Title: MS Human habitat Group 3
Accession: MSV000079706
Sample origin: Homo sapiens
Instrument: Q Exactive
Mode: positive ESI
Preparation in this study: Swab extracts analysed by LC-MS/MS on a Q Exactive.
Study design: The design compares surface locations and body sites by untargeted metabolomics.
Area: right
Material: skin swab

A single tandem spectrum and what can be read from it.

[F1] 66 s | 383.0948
strong (>30%): 383.0944 [C15H20NaO10+ precursor]
medium (5-30%): 185.0418 [C6H10NaO5+] 221.0419 [C9H10NaO5+]
weak (<5%): 305.1608 114.0927 186.1146 81.0708 [C6H9+] 151.0773 260.9197 232.1130 84.9611
-> Composition C15H20NaO10+; not identified further. Estimated probability 0.93.
Candidates for C15H20O10 [M+Na]+, with the chance of each: COc1cc(C(=O)OC2OC(CO)C(O)C(O)C2O)cc(O)c1OC, p=0.14; Glucosyringic acid, COc1cc(C(=O)O)cc(OC)c1OC1OC(CO)C(O)C(O)C1O, p=0.08; Benzoic acid + 1O, 2MeO, O-Hex, COc1cc(C(=O)OC2OC(CO)C(O)C(O)C2O)cc(OC)c1O, p=0.08; COc1cc(C(=O)O)cc(CO)c1OC1OC(CO)C(O)C(O)C1O, p=0.08; COc1cc(C(=O)OC2C(O)C(O)C(O)C(O)C2O)cc(OC)c1O, p=0.06; other, p=0.56
